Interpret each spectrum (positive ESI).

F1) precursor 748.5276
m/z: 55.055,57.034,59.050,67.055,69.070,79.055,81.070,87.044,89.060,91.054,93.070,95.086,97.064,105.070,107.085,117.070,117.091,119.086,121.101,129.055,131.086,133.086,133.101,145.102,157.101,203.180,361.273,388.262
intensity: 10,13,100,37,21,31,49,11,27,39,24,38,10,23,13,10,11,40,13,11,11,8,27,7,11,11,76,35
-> Composition C43H75NO7P+; not identified further. Likely class: Glycerophospholipids. RT = 8.8 min.
Assigned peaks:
388.262 C20H39NO4P+
361.273 C23H37O3+
203.180 C15H23+
157.101 C12H13+
145.102 C11H13+
133.101 C10H13+
131.086 C10H11+
129.055 C6H9O3+
121.101 C9H13+
119.086 C9H11+
117.091 C6H13O2+
117.070 C9H9+
107.085 C8H11+
105.070 C8H9+
97.064 C6H9O+
95.086 C7H11+
93.070 C7H9+
91.054 C7H7+
87.044 C4H7O2+
81.070 C6H9+
79.055 C6H7+
69.070 C5H9+
67.055 C5H7+
59.050 C3H7O+
57.034 C3H5O+
55.055 C4H7+

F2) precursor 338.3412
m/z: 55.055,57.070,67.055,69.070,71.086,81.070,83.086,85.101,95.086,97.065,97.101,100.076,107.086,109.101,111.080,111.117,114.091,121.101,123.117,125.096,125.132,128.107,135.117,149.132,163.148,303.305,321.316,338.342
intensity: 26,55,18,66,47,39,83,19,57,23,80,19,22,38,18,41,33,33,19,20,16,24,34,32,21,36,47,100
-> Composition C22H44NO+; not identified further. Likely class: Fatty Acyls. Possibly formed in the source. RT = 9.1 min.
Assigned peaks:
338.342 C22H44NO+ precursor
321.316 C22H41O+ (NH3 lost)
303.305 C22H39+ (H2O + NH3 lost)
163.148 C12H19+
149.132 C11H17+
135.117 C10H15+
128.107 C7H14NO+
125.132 C9H17+
125.096 C8H13O+
123.117 C9H15+
121.101 C9H13+
114.091 C6H12NO+
111.117 C8H15+
111.080 C7H11O+
109.101 C8H13+
107.086 C8H11+
100.076 C5H10NO+
97.101 C7H13+
97.065 C6H9O+
95.086 C7H11+
85.101 C6H13+
83.086 C6H11+
81.070 C6H9+
71.086 C5H11+
69.070 C5H9+
67.055 C5H7+
57.070 C4H9+
55.055 C4H7+

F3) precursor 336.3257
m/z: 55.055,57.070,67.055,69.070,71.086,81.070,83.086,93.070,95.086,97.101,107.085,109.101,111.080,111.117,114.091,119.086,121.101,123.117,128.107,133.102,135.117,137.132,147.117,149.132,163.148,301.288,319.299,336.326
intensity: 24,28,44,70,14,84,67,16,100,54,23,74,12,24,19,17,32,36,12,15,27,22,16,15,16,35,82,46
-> Ion C22H42NO+, likely [M+H]+ of C22H41NO; structure open. RT = 8.6 min.
Assigned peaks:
336.326 C22H42NO+ precursor
319.299 C22H39O+ (NH3 lost)
301.288 C22H37+ (H2O + NH3 lost)
163.148 C12H19+
149.132 C11H17+
147.117 C11H15+
137.132 C10H17+
135.117 C10H15+
133.102 C10H13+
128.107 C7H14NO+
123.117 C9H15+
121.101 C9H13+
119.086 C9H11+
114.091 C6H12NO+
111.117 C8H15+
111.080 C7H11O+
109.101 C8H13+
107.085 C8H11+
97.101 C7H13+
95.086 C7H11+
93.070 C7H9+
83.086 C6H11+
81.070 C6H9+
71.086 C5H11+
69.070 C5H9+
67.055 C5H7+
57.070 C4H9+
55.055 C4H7+

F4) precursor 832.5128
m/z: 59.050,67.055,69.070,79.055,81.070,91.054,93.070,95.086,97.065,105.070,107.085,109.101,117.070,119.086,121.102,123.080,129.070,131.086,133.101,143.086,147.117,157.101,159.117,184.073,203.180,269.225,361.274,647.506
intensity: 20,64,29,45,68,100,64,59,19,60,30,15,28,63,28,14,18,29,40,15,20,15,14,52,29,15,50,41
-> phosphatidylserine; PS 40:8; C46H74NO10P; [M+H]+. RT = 9.0 min.
Assigned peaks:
647.506 C43H67O4+
361.274 C23H37O3+
203.180 C15H23+
159.117 C12H15+
157.101 C12H13+
147.117 C11H15+
143.086 C11H11+
133.101 C10H13+
131.086 C10H11+
129.070 C10H9+
123.080 C8H11O+
121.102 C9H13+
119.086 C9H11+
117.070 C9H9+
109.101 C8H13+
107.085 C8H11+
105.070 C8H9+
97.065 C6H9O+
95.086 C7H11+
93.070 C7H9+
91.054 C7H7+
81.070 C6H9+
79.055 C6H7+
69.070 C5H9+
67.055 C5H7+
59.050 C3H7O+

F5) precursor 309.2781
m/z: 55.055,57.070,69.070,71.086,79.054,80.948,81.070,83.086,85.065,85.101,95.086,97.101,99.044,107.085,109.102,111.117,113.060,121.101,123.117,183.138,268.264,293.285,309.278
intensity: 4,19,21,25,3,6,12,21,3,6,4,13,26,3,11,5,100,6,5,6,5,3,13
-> Composition C20H37O2+; not identified further. RT = 8.7 min.
Assigned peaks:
309.278 C20H37O2+ precursor
183.138 C11H19O2+
123.117 C9H15+
121.101 C9H13+
113.060 C6H9O2+
111.117 C8H15+
109.102 C8H13+
99.044 C5H7O2+
97.101 C7H13+
95.086 C7H11+
85.101 C6H13+
83.086 C6H11+
81.070 C6H9+
71.086 C5H11+
69.070 C5H9+
57.070 C4H9+
55.055 C4H7+
Structure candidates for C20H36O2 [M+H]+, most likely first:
3-methyl-2-[(3R,7R)-3,7,11-trimethyldodecyl]-2H-furan-5-one, CC1=CC(=O)OC1CCC(C)CCCC(C)CCCC(C)C: 0.11
3-(4,8,12-trimethyltridecyl)-2H-furan-5-one, CC(C)CCCC(C)CCCC(C)CCCC1=CC(=O)OC1: 0.06
other: 0.83

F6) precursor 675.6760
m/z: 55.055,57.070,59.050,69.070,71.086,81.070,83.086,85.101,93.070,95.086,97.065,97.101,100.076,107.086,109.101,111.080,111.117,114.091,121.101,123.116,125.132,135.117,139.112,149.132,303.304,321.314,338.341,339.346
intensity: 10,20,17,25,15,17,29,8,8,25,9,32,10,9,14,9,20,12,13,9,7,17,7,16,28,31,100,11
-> Composition C44H87N2O2+; not identified further. Likely class: Fatty Acyls. RT = 9.1 min.
Assigned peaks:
338.341 C22H44NO+
321.314 C22H41O+
303.304 C22H39+
149.132 C11H17+
139.112 C9H15O+
135.117 C10H15+
125.132 C9H17+
123.116 C9H15+
121.101 C9H13+
114.091 C6H12NO+
111.117 C8H15+
111.080 C7H11O+
109.101 C8H13+
107.086 C8H11+
100.076 C5H10NO+
97.101 C7H13+
97.065 C6H9O+
95.086 C7H11+
93.070 C7H9+
85.101 C6H13+
83.086 C6H11+
81.070 C6H9+
71.086 C5H11+
69.070 C5H9+
59.050 C3H7O+
57.070 C4H9+
55.055 C4H7+

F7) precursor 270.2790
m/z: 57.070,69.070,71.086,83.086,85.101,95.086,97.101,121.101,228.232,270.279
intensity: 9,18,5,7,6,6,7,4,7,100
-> Ion C17H36NO+, likely [M+H]+ of C17H35NO; structure open. RT = 8.8 min.
Assigned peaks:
270.279 C17H36NO+ precursor
228.232 C14H30NO+ (C3H6 lost)
121.101 C9H13+
97.101 C7H13+
95.086 C7H11+
85.101 C6H13+
83.086 C6H11+
71.086 C5H11+
69.070 C5H9+
57.070 C4H9+

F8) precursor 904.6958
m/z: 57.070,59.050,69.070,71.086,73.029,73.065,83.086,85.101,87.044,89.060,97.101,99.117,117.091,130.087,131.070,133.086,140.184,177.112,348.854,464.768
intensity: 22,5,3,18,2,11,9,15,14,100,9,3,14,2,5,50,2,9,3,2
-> Ion C46H98NO15+, likely [M+NH4]+ of C46H94O15; structure open. Likely class: Organooxygen compounds. RT = 9.0 min.
Assigned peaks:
177.112 C8H17O4+
133.086 C6H13O3+
131.070 C6H11O3+
117.091 C6H13O2+
97.101 C7H13+
89.060 C4H9O2+
87.044 C4H7O2+
85.101 C6H13+
83.086 C6H11+
73.065 C4H9O+
71.086 C5H11+
59.050 C3H7O+
57.070 C4H9+
Structure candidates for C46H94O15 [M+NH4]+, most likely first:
CCCCCCCCCCCCCCCCCCOCCOCCOCCOCCOCCOCCOCCOCCOCCOCCOCCOCCOCCOCCO: 0.49
other: 0.51

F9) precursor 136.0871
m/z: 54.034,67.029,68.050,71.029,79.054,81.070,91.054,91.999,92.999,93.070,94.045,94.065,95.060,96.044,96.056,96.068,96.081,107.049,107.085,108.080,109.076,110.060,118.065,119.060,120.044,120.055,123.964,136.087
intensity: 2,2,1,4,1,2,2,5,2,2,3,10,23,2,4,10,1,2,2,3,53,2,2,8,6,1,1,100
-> Composition C7H10N3+; not identified further. RT = 8.6 min.
Assigned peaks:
136.087 C7H10N3+ precursor
119.060 C7H7N2+ (NH3 lost)
109.076 C6H9N2+ (HCN lost)
96.056 C4H6N3+ (C3H4 lost)
95.060 C5H7N2+ (C2H3N lost)
94.065 C6H8N+ (CH2N2 lost)

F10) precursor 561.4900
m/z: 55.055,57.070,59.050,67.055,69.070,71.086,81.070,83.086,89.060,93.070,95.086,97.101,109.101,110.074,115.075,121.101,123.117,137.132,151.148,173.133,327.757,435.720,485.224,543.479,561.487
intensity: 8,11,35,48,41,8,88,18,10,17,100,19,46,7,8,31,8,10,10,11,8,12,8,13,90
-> Composition C36H65O4+; not identified further. RT = 9.0 min.
Assigned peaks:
561.487 C36H65O4+ precursor
543.479 C36H63O3+ (H2O lost)
173.133 C13H17+
151.148 C11H19+
137.132 C10H17+
123.117 C9H15+
121.101 C9H13+
115.075 C6H11O2+
109.101 C8H13+
97.101 C7H13+
95.086 C7H11+
93.070 C7H9+
83.086 C6H11+
81.070 C6H9+
71.086 C5H11+
69.070 C5H9+
67.055 C5H7+
59.050 C3H7O+
57.070 C4H9+
55.055 C4H7+
Structure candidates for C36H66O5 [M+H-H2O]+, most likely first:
CCCCCCC(O)CC=CCCCCCCCC(=O)OC(=O)CCCCCCCC=CCC(O)CCCCCC: 0.04
CCCCCC=CCC(CCCCCCCCC(=O)O)OC(CC=CCCCCC)CCCCCCCCC(=O)O: 0.04
CCCCCCC(CC=CCCCCCCCC(=O)O)OC(CC=CCCCCCCCC(=O)O)CCCCCC: 0.04
CCCCCCC(O)CC=CCCCCCCCC(=O)OC(CC=CCCCCCCCC(=O)O)CCCCCC: 0.03
other: 0.85

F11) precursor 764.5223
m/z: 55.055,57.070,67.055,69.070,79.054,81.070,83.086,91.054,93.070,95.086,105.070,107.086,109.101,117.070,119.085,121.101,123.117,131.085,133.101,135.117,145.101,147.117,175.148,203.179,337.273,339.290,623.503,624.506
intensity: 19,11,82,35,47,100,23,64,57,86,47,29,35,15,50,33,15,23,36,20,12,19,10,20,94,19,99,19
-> [M+H]+ of PE 38:6, C43H74NO8P (rule-based lipid annotation). RT = 8.6 min.
Assigned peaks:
623.503 C41H67O4+
339.290 C21H39O3+
337.273 C21H37O3+
203.179 C15H23+
175.148 C13H19+
147.117 C11H15+
145.101 C11H13+
135.117 C10H15+
133.101 C10H13+
131.085 C10H11+
123.117 C9H15+
121.101 C9H13+
119.085 C9H11+
117.070 C9H9+
109.101 C8H13+
107.086 C8H11+
105.070 C8H9+
95.086 C7H11+
93.070 C7H9+
91.054 C7H7+
83.086 C6H11+
81.070 C6H9+
79.054 C6H7+
69.070 C5H9+
67.055 C5H7+
57.070 C4H9+
55.055 C4H7+

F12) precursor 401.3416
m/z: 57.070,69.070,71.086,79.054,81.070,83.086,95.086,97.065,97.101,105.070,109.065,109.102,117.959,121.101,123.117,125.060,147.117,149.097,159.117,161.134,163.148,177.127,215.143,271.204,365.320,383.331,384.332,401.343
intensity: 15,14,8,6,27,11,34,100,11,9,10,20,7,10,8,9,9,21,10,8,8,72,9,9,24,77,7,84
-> Composition C27H45O2+; not identified further. Likely class: Steroids and steroid derivatives. RT = 8.7 min.
Assigned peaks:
401.343 C27H45O2+ precursor
383.331 C27H43O+ (H2O lost)
365.320 C27H41+ (2 H2O lost)
215.143 C15H19O+
177.127 C12H17O+
163.148 C12H19+
159.117 C12H15+
149.097 C10H13O+
147.117 C11H15+
125.060 C7H9O2+
123.117 C9H15+
121.101 C9H13+
109.102 C8H13+
109.065 C7H9O+
105.070 C8H9+
97.101 C7H13+
97.065 C6H9O+
95.086 C7H11+
83.086 C6H11+
81.070 C6H9+
79.054 C6H7+
71.086 C5H11+
69.070 C5H9+
57.070 C4H9+

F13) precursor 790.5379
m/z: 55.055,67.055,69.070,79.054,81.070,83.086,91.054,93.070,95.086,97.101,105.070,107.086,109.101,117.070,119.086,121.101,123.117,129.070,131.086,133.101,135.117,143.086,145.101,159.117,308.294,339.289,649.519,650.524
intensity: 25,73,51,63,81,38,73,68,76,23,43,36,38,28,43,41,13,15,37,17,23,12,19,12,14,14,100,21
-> Level 3: PE 40:7 | C45H76NO8P | [M+H]+. RT = 9.0 min.
Assigned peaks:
649.519 C43H69O4+
339.289 C21H39O3+
308.294 C20H38NO+
159.117 C12H15+
145.101 C11H13+
143.086 C11H11+
135.117 C10H15+
133.101 C10H13+
131.086 C10H11+
129.070 C10H9+
123.117 C9H15+
121.101 C9H13+
119.086 C9H11+
117.070 C9H9+
109.101 C8H13+
107.086 C8H11+
105.070 C8H9+
97.101 C7H13+
95.086 C7H11+
93.070 C7H9+
91.054 C7H7+
83.086 C6H11+
81.070 C6H9+
79.054 C6H7+
69.070 C5H9+
67.055 C5H7+
55.055 C4H7+

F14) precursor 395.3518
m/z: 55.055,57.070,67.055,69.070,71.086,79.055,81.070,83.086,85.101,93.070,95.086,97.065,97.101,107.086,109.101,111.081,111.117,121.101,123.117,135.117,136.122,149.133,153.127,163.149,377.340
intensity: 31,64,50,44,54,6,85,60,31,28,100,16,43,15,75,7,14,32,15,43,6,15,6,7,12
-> Composition C25H47O3+; not identified further. Likely class: Fatty Acyls. RT = 8.8 min.
Assigned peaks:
163.149 C12H19+
153.127 C10H17O+
149.133 C11H17+
135.117 C10H15+
123.117 C9H15+
121.101 C9H13+
111.117 C8H15+
111.081 C7H11O+
109.101 C8H13+
107.086 C8H11+
97.101 C7H13+
97.065 C6H9O+
95.086 C7H11+
93.070 C7H9+
85.101 C6H13+
83.086 C6H11+
81.070 C6H9+
79.055 C6H7+
71.086 C5H11+
69.070 C5H9+
67.055 C5H7+
57.070 C4H9+
55.055 C4H7+

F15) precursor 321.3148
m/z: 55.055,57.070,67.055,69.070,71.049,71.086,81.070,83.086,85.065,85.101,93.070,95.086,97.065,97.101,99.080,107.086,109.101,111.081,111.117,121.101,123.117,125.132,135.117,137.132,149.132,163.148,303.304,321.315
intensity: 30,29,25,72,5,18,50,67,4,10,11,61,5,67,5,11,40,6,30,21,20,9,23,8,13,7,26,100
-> Composition C22H41O+; not identified further. Likely class: Fatty Acyls. Possibly formed in the source. RT = 9.0 min.
Assigned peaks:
321.315 C22H41O+ precursor
303.304 C22H39+ (H2O lost)
163.148 C12H19+
149.132 C11H17+
137.132 C10H17+
135.117 C10H15+
125.132 C9H17+
123.117 C9H15+
121.101 C9H13+
111.117 C8H15+
111.081 C7H11O+
109.101 C8H13+
107.086 C8H11+
99.080 C6H11O+
97.101 C7H13+
97.065 C6H9O+
95.086 C7H11+
93.070 C7H9+
85.101 C6H13+
85.065 C5H9O+
83.086 C6H11+
81.070 C6H9+
71.086 C5H11+
71.049 C4H7O+
69.070 C5H9+
67.055 C5H7+
57.070 C4H9+
55.055 C4H7+

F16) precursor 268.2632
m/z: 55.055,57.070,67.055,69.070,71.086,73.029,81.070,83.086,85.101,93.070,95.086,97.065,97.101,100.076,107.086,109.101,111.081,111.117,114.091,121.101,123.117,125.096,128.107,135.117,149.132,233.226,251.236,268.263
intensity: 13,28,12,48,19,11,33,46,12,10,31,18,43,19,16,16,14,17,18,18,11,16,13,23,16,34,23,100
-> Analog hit: FA 18:1 amide | [M+H]+ | delta -14.0157 | -CH2. Ion C17H34NO+, neutral C17H33NO. Suggests one CH2 fewer (demethylated form or lower homolog). RT = 9.0 min.
Assigned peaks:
268.263 C17H34NO+ precursor
251.236 C17H31O+ (NH3 lost)
233.226 C17H29+ (H2O + NH3 lost)
135.117 C10H15+
128.107 C7H14NO+
125.096 C8H13O+
123.117 C9H15+
121.101 C9H13+
114.091 C6H12NO+
111.117 C8H15+
111.081 C7H11O+
109.101 C8H13+
107.086 C8H11+
100.076 C5H10NO+
97.101 C7H13+
97.065 C6H9O+
95.086 C7H11+
93.070 C7H9+
85.101 C6H13+
83.086 C6H11+
81.070 C6H9+
71.086 C5H11+
69.070 C5H9+
67.055 C5H7+
57.070 C4H9+
55.055 C4H7+

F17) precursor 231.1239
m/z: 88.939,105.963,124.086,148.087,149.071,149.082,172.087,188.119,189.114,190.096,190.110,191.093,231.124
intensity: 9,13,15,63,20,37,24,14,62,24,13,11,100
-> Composition C12H15N4O+; not identified further. RT = 8.7 min.
Assigned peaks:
231.124 C12H15N4O+ precursor
191.093 C9H11N4O+ (C3H4 lost)
190.110 C11H14N2O+•
189.114 C10H13N4+ (C2H2O lost)
188.119 C11H14N3+ (HNCO lost)
172.087 C10H10N3+ (C2H5NO lost)
149.082 C7H9N4+ (C5H6O lost)
149.071 C8H9N2O+ (C4H6N2 lost)
148.087 C8H10N3+ (C4H5NO lost)
124.086 C6H10N3+

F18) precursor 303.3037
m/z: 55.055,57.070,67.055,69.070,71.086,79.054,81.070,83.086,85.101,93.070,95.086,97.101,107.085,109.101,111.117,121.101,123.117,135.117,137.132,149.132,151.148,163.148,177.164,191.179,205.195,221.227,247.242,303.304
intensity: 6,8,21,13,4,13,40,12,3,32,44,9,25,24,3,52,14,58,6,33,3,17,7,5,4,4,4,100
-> Composition C22H39+; not identified further. Possibly formed in the source. RT = 9.0 min.
Assigned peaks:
303.304 C22H39+ precursor
247.242 C18H31+ (C4H8 lost)
221.227 C16H29+ (C6H10 lost)
205.195 C15H25+ (C7H14 lost)
191.179 C14H23+
177.164 C13H21+
163.148 C12H19+
151.148 C11H19+
149.132 C11H17+
137.132 C10H17+
135.117 C10H15+
123.117 C9H15+
121.101 C9H13+
111.117 C8H15+
109.101 C8H13+
107.085 C8H11+
97.101 C7H13+
95.086 C7H11+
93.070 C7H9+
85.101 C6H13+
83.086 C6H11+
81.070 C6H9+
79.054 C6H7+
71.086 C5H11+
69.070 C5H9+
67.055 C5H7+
57.070 C4H9+
55.055 C4H7+

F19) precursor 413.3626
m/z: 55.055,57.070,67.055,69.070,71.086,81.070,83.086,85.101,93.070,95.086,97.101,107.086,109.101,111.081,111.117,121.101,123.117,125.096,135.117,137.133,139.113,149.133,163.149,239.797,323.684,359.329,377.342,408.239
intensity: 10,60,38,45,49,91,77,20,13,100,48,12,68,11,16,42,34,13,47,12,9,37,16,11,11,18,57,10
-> Ion C25H49O4+, likely [M+H]+ of C25H48O4; structure open. Likely class: Fatty Acyls. RT = 8.8 min.
Assigned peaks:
377.342 C25H45O2+ (2 H2O lost)
163.149 C12H19+
149.133 C11H17+
137.133 C10H17+
135.117 C10H15+
125.096 C8H13O+
123.117 C9H15+
121.101 C9H13+
111.117 C8H15+
111.081 C7H11O+
109.101 C8H13+
107.086 C8H11+
97.101 C7H13+
95.086 C7H11+
93.070 C7H9+
85.101 C6H13+
83.086 C6H11+
81.070 C6H9+
71.086 C5H11+
69.070 C5H9+
67.055 C5H7+
57.070 C4H9+
55.055 C4H7+
Structure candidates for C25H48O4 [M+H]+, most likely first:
Pentacosanedioic acid, O=C(O)CCCCCCCCCCCCCCCCCCCCCCCC(=O)O: 0.44
2,2,4-tri(propan-2-yl)hexadecanedioic acid, CC(C)C(CCCCCCCCCCCC(=O)O)CC(C(=O)O)(C(C)C)C(C)C: 0.03
other: 0.53

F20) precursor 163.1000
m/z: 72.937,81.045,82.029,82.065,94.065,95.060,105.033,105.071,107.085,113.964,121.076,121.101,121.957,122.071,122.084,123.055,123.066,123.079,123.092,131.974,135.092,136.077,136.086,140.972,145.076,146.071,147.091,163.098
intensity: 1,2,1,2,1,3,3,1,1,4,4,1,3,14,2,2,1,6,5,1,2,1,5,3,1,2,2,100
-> Composition C8H11N4+; not identified further. RT = 8.8 min.
Assigned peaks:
163.098 C8H11N4+ precursor
146.071 C8H8N3+ (NH3 lost)
136.086 C7H10N3+ (HCN lost)
123.092 C7H11N2+ (CN2 lost)
123.079 C6H9N3+•
123.066 C5H7N4+ (C3H4 lost)
122.084 C7H10N2+•
122.071 C6H8N3+ (C2H3N lost)
121.076 C7H9N2+ (CH2N2 lost)
95.060 C5H7N2+ (C3H4N2 lost)
94.065 C6H8N+ (C2H3N3 lost)
82.065 C5H8N+ (C3H3N3 lost)
81.045 C4H5N2+ (C4H6N2 lost)

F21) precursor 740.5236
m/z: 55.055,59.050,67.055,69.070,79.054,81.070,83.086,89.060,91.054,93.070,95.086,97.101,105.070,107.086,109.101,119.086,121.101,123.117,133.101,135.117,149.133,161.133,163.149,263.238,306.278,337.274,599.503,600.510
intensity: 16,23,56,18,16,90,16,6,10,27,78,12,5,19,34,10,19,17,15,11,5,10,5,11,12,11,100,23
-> PE 36:4, C41H74NO8P, [M+H]+; phosphatidylethanolamine by its class-specific fragments. RT = 8.6 min.
Assigned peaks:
599.503 C39H67O4+
337.274 C21H37O3+
306.278 C20H36NO+
263.238 C18H31O+
163.149 C12H19+
161.133 C12H17+
149.133 C11H17+
135.117 C10H15+
133.101 C10H13+
123.117 C9H15+
121.101 C9H13+
119.086 C9H11+
109.101 C8H13+
107.086 C8H11+
105.070 C8H9+
97.101 C7H13+
95.086 C7H11+
93.070 C7H9+
91.054 C7H7+
83.086 C6H11+
81.070 C6H9+
79.054 C6H7+
69.070 C5H9+
67.055 C5H7+
59.050 C3H7O+
55.055 C4H7+

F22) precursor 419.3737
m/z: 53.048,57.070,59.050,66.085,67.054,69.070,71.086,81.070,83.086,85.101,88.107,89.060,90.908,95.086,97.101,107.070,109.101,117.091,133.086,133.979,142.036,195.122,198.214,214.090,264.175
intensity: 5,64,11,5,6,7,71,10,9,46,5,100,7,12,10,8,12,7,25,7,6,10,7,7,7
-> Ion C24H51O5+, likely [M+H]+ of C24H50O5; structure open. Likely class: Organooxygen compounds. RT = 8.7 min.
Assigned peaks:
195.122 C8H19O5+
117.091 C6H13O2+
109.101 C8H13+
107.070 C4H11O3+
97.101 C7H13+
95.086 C7H11+
85.101 C6H13+
83.086 C6H11+
81.070 C6H9+
71.086 C5H11+
69.070 C5H9+
67.054 C5H7+
59.050 C3H7O+
57.070 C4H9+
Structure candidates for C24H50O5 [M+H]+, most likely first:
2-[2-[2-(2-hexadecoxyethoxy)ethoxy]ethoxy]ethanol, CCCCCCCCCCCCCCCCOCCOCCOCCOCCO: 0.49
other: 0.51

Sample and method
Source: Mus musculus
Acquired on: Q Exactive
Run details: extract: methanol-water (4:1); treatment: control (no sleep deprivation); strain: C57BL/6N; method: C18 reverse phase, positive mode, Q Exactive; health: healthy; material: serum
Dataset: ONR Primary - plasma
Accession: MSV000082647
